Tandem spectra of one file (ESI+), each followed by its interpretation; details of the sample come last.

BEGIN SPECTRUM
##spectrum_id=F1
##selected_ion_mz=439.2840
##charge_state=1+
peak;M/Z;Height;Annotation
1;147.1169;100;C11H15+
2;161.1327;84;C12H17+
3;133.1013;59;C10H13+
4;95.0492;54;C6H7O+
5;189.1275;53;C13H17O+
6;439.2841;52;C28H39O4+ (precursor)
7;145.1015;47;C11H13+
8;421.2740;44;C28H37O3+ loss of H2O
9;119.0857;39;C9H11+
10;171.1169;38;C13H15+
11;249.1643;38;C19H21+
12;265.1952;34;C20H25+
13;190.1354;33;C13H18O+•
14;105.0700;32;C8H9+
END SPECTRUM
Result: Ion formula C28H39O4+; adduct and structure open. Retention time: 4.4 min.

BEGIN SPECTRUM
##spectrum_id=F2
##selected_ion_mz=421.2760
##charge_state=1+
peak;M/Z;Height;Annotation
1;421.2742;100;C28H37O3+ (precursor)
2;147.1169;15;C11H15+
3;95.0493;15;C6H7O+
4;145.1012;14;C11H13+
5;223.1489;10;C17H19+
6;403.2643;10;C28H35O2+ loss of H2O
7;157.1015;10;C12H13+
8;123.0806;10;C8H11O+
9;197.1324;8;C15H17+
10;159.1172;8;C12H15+
11;111.0804;8;C7H11O+
12;199.1484;7;C15H19+
13;97.0649;7;C6H9O+
14;83.0494;6;C5H7O+
END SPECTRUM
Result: Ion formula C28H37O3+; adduct and structure open. Co-elutes with F1, which gives this ion as a fragment: possibly formed in the source. Retention time: 4.4 min.

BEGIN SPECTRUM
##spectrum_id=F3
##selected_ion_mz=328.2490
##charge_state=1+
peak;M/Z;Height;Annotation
1;109.1013;100;C8H13+
2;93.0701;89;C7H9+
3;107.0857;87;C8H11+
4;79.0545;83;C6H7+
5;95.0856;68;C7H11+
6;121.1014;66;C9H13+
7;81.0702;65;C6H9+
8;133.1013;59;C10H13+
9;119.0857;59;C9H11+
10;275.2003;58;C18H27O2+ loss of 2 H2O + NH3
11;91.0545;57;C7H7+
12;98.9844;51;
13;105.0700;48;C8H9+
14;97.1014;45;C7H13+
END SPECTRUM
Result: C18H34NO4+; most likely C18H30O4 as [M+NH4]+. No structure assigned. Retention time: 4.6 min.

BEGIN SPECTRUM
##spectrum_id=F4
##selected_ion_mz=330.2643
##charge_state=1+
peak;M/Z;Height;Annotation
1;189.1123;100;C9H17O4+
2;125.0963;75;C8H13O+
3;277.2164;73;C18H29O2+ loss of 2 H2O + NH3
4;97.1014;52;C7H13+
5;99.0806;27;C6H11O+
6;171.1018;21;C9H15O3+
7;107.0857;19;C8H11+
8;83.0859;18;C6H11+
9;151.1121;17;C10H15O+
10;161.1325;16;C12H17+
11;179.1438;14;C12H19O+
12;295.2271;12;C18H31O3+ loss of H2O + NH3
13;81.0704;12;C6H9+
14;163.1122;9;C11H15O+
END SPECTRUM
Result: Ion formula C18H36NO4+; adduct and structure open. Retention time: 4.7 min.

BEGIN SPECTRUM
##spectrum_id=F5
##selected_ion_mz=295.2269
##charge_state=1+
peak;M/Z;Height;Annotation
1;277.2163;100;C18H29O2+ loss of H2O
2;81.0701;83;C6H9+
3;93.0700;66;C7H9+
4;295.2261;64;C18H31O3+ (precursor)
5;95.0857;59;C7H11+
6;107.0856;50;C8H11+
7;109.1014;46;C8H13+
8;79.0545;43;C6H7+
9;121.1012;40;C9H13+
10;97.1013;40;C7H13+
11;139.1118;34;C9H15O+
12;105.0700;33;C8H9+
13;83.0857;31;C6H11+
14;119.0856;31;C9H11+
END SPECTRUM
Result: Ion formula C18H31O3+; adduct and structure open. Retention time: 4.9 min.

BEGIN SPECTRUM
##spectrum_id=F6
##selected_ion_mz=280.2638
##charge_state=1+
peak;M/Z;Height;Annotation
1;280.2635;100;C18H34NO+ (precursor)
2;95.0856;12;C7H11+
3;81.0701;11;C6H9+
4;250.2534;10;C17H32N+ loss of CH2O
5;79.0545;7;C6H7+
6;262.2534;6;C18H32N+ loss of H2O
7;83.0857;6;C6H11+
8;93.0700;5;C7H9+
9;109.1012;5;C8H13+
10;91.0544;5;C7H7+
11;100.0758;4;C5H10NO+
12;121.1015;4;C9H13+
13;82.0653;4;C5H8N+
14;105.0701;3;C8H9+
END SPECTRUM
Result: Ion formula C18H34NO+; adduct and structure open. Retention time: 4.9 min.

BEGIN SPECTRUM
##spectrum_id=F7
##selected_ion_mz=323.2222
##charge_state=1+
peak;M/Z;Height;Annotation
1;273.1852;100;C18H25O2+ loss of CH6O2
2;305.2113;90;C19H29O3+ loss of H2O
3;125.0963;86;C8H13O+
4;81.0702;85;C6H9+
5;119.0857;65;C9H11+
6;97.1014;60;C7H13+
7;147.0805;58;C10H11O+
8;145.1014;53;C11H13+
9;291.1951;50;C18H27O3+ loss of CH4O
10;107.0856;48;C8H11+
11;135.0807;47;C9H11O+
12;109.0649;45;C7H9O+
13;79.0545;44;C6H7+
14;123.0806;36;C8H11O+
END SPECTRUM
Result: Ion formula C19H31O4+; adduct and structure open. Retention time: 4.9 min.

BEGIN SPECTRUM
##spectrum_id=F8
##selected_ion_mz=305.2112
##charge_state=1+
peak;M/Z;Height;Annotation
1;305.2107;100;C19H29O3+ (precursor)
2;273.1853;83;
3;81.0702;76;C6H9+
4;135.0804;68;C9H11O+
5;119.0855;59;C9H11+
6;145.1013;55;C11H13+
7;147.0807;42;C10H11O+
8;131.0855;42;C10H11+
9;79.0544;33;C6H7+
10;125.0963;31;C8H13O+
11;93.0700;29;C7H9+
12;109.0649;27;C7H9O+
13;105.0700;25;C8H9+
14;161.0962;25;C11H13O+
END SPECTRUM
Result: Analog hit: FA 18:3;O2 | [M+H-H2O]+ | delta +12.0000 | +C. That gives C19H29O3+. The link is tentative. Co-elutes with F7, which gives this ion as a fragment: possibly formed in the source. Retention time: 4.9 min.

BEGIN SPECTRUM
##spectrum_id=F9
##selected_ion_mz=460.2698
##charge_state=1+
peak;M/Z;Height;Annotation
1;119.0856;100;C9H11+
2;135.0805;24;C9H11O+
3;133.0649;20;C9H9O+
4;107.0859;9;C8H11+
5;281.1380;4;C15H21O5+
6;263.1295;3;
7;133.1010;3;C10H13+
8;111.0437;2;C6H7O2+
9;91.0546;2;C7H7+
END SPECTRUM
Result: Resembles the [M+NH4]+ spectrum of Eplerenone (COC(=O)C1C=C2CC(=O)CCC2(C)C23OC2CC2(C)C(CCC24CCC(=O)O4)C13, m/z 432.2381); the precursor differs by +C2H4. So [M+NH4]+ of C26H34O6. The link is tentative. Retention time: 5.0 min.

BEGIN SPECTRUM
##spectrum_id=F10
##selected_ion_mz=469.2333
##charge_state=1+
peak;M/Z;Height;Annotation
1;134.9819;100;CH5NaO4P+
2;469.2329;44;C22H39NaO7P+ (precursor)
3;335.2583;38;C21H35O3+
4;357.2402;17;
5;81.0702;16;C6H9+
6;95.0857;15;C7H11+
7;93.0701;9;C7H9+
8;109.1014;6;C8H13+
9;121.1012;6;C9H13+
10;107.0858;5;C8H11+
11;79.0547;5;C6H7+
12;209.0190;4;
13;91.0545;3;
14;135.1168;3;
END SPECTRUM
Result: C22H39NaO7P+; most likely C22H39O7P as [M+Na]+. No structure assigned. Retention time: 5.0 min.

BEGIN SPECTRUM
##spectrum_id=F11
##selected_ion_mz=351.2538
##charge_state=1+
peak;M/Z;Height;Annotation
1;179.1434;100;C12H19O+
2;93.0701;38;C7H9+
3;81.0702;30;C6H9+
4;135.1170;29;C10H15+
5;277.2164;28;C18H29O2+ loss of C3H6O2
6;121.1015;27;C9H13+
7;99.0806;26;C6H11O+
8;107.0858;23;C8H11+
9;95.0857;23;C7H11+
10;351.2526;23;C21H35O4+ (precursor)
11;79.0546;20;C6H7+
12;151.1120;20;C10H15O+
13;91.0544;17;C7H7+
14;119.0859;16;C9H11+
END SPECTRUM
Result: Ion formula C21H35O4+; adduct and structure open. Retention time: 5.0 min.

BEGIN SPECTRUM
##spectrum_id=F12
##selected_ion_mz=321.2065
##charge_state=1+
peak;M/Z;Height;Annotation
1;289.1799;100;C18H25O3+ loss of CH4O
2;125.0963;55;C8H13O+
3;159.0807;54;C11H11O+
4;97.1013;41;C7H13+
5;271.1690;33;C18H23O2+ loss of CH6O2
6;135.0806;28;C9H11O+
7;107.0856;27;C8H11+
8;233.1540;21;C15H21O2+ loss of C4H8O2
9;203.1282;17;C10H19O4+
10;79.0544;16;C6H7+
11;153.0915;16;C9H13O2+
12;83.0857;14;C6H11+
13;107.0492;14;C7H7O+
14;253.1591;12;C18H21O+ loss of CH8O3
END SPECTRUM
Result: C19H29O4+; most likely C19H28O4 as [M+H]+. No structure assigned. Retention time: 5.1 min.

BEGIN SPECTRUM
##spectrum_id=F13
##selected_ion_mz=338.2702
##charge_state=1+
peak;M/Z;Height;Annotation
1;81.0702;100;C6H9+
2;95.0857;86;C7H11+
3;275.2006;49;
4;109.1013;42;C8H13+
5;82.0736;38;
6;96.0890;38;
7;93.0701;38;C7H9+
8;83.0858;35;C6H11+
9;107.0857;31;C8H11+
10;97.1014;29;C7H13+
11;79.0546;27;C6H7+
12;119.0857;22;C9H11+
13;149.0964;22;
14;110.1048;21;
END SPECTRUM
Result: C20H35NO3, [M+H]+: FA 18:2 amide of glycine or an isomer (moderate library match). The chain is known only by its carbons and double bonds. Retention time: 5.1 min.

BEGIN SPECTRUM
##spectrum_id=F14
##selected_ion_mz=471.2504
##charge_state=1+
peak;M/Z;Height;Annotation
1;134.9819;100;CH5NaO4P+
2;337.2742;45;C21H37O3+
3;471.2491;39;C22H41NaO7P+ (precursor)
4;81.0702;15;C6H9+
5;359.2567;13;C21H36NaO3+
6;95.0857;12;C7H11+
7;109.1014;6;C8H13+
8;83.0858;5;C6H11+
9;93.0700;5;C7H9+
10;123.1170;4;
11;79.0546;3;
12;97.1013;3;
13;107.0858;3;
14;133.1015;3;
END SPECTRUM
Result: C22H41NaO7P+; most likely C22H41O7P as [M+Na]+. No structure assigned. Likely class: Glycerophospholipids. Retention time: 5.2 min.
Structure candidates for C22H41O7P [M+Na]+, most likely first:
- CCCCCC=CCC=CCCCCCCCC(=O)OCC(O)COP(=O)(O)OC (0.43)
- CCCCCC=CCC=CCCCCCCCC(=O)OC(CO)COP(=O)(O)OC (in silico) (0.06)
- not listed (0.51)

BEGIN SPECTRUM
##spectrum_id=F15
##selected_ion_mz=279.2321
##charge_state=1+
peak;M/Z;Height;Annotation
1;81.0702;100;C6H9+
2;95.0857;93;C7H11+
3;109.1014;35;C8H13+
4;279.2324;28;C18H31O2+ (precursor)
5;123.1169;23;C9H15+
6;137.1326;18;C10H17+
7;173.1326;15;
8;135.1171;11;C10H15+
9;107.0858;11;C8H11+
10;93.0701;9;C7H9+
11;131.0857;8;C10H11+
12;79.0545;8;C6H7+
13;121.1013;8;C9H13+
14;151.1484;7;C11H19+
END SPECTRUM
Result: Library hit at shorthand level: FA 18:3 | C18H30O2 | [M+H]+. The chain is known only by its carbons and double bonds. Retention time: 5.2 min.

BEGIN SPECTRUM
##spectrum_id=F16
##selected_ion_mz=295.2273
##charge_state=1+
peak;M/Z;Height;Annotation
1;179.1433;100;C12H19O+
2;277.2165;40;C18H29O2+ loss of H2O
3;135.1170;38;C10H15+
4;93.0700;32;C7H9+
5;121.1013;29;C9H13+
6;81.0701;25;C6H9+
7;99.0806;25;C6H11O+
8;95.0857;21;C7H11+
9;107.0856;21;C8H11+
10;79.0545;16;C6H7+
11;151.1121;15;C10H15O+
12;161.1328;13;C12H17+
13;149.1328;12;C11H17+
14;133.1014;12;C10H13+
END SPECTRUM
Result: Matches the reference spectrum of FA 18:3;O: C18H30O3, ion [M+H]+. Retention time: 5.2 min.

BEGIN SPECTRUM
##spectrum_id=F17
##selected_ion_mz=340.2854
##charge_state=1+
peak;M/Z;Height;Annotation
1;277.2163;100;C18H29O2+ loss of C2H9NO
2;155.1433;24;C10H19O+
3;151.1122;21;C10H15O+
4;81.0703;15;C6H9+
5;95.0856;11;C7H11+
6;95.0493;11;C6H7O+
7;107.0860;11;C8H11+
8;93.0700;10;C7H9+
9;133.1015;9;C10H13+
10;105.0699;7;C8H9+
11;147.1173;7;C11H15+
12;161.1331;7;C12H17+
13;291.1975;7;
14;109.1010;6;C8H13+
END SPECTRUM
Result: C20H38NO3+; most likely C20H34O3 as [M+NH4]+. No structure assigned. Retention time: 5.3 min.

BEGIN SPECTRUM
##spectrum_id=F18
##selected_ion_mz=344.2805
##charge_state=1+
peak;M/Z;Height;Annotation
1;173.1176;100;C9H17O3+
2;109.1014;78;C8H13+
3;155.1069;37;C9H15O2+
4;81.0702;36;C6H9+
5;277.2164;29;C18H29O2+ loss of CH9NO2
6;93.0701;27;C7H9+
7;95.0857;23;C7H11+
8;107.0857;20;C8H11+
9;187.1331;19;C10H19O3+
10;119.0858;17;C9H11+
11;139.1117;15;C9H15O+
12;121.1013;15;C9H13+
13;83.0858;15;C6H11+
14;79.0546;13;C6H7+
END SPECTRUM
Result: Ion formula C19H38NO4+; adduct and structure open. Retention time: 5.3 min.

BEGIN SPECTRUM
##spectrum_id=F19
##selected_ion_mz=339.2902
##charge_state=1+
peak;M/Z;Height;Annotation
1;339.2899;100;C21H39O3+ (precursor)
2;95.0858;29;C7H11+
3;83.0857;27;C6H11+
4;81.0702;23;C6H9+
5;97.1015;22;C7H13+
6;121.1013;17;C9H13+
7;109.1014;16;C8H13+
8;135.1169;12;C10H15+
9;107.0858;11;C8H11+
10;93.0703;9;C7H9+
11;79.0546;8;C6H7+
12;111.1169;7;C8H15+
13;149.1324;7;C11H17+
14;97.0647;5;C6H9O+
END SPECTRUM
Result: Ion formula C21H39O3+; adduct and structure open. Retention time: 5.4 min.

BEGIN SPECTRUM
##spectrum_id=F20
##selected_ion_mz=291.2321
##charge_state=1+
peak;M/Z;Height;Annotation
1;93.0701;100;C7H9+
2;135.1171;89;C10H15+
3;107.0857;77;C8H11+
4;121.1014;72;C9H13+
5;291.2321;69;C19H31O2+ (precursor)
6;79.0546;59;C6H7+
7;149.1328;48;C11H17+
8;81.0702;48;C6H9+
9;95.0857;36;C7H11+
10;147.1170;24;C11H15+
11;109.1015;22;C8H13+
12;133.1013;21;C10H13+
13;119.0857;19;C9H11+
14;105.0701;17;C8H9+
END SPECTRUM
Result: Ion formula C19H31O2+; adduct and structure open. Likely class: Fatty Acyls. Retention time: 5.4 min.

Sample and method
Sample origin: Cucumis melo
MS platform: Q Exactive
Study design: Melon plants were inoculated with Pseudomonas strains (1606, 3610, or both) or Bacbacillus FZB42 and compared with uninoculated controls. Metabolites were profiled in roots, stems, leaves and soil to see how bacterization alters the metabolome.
Treatment: Bacillus FZB42
Material: stem 5
Title: bacterized plants
Tags: Bacterized plants
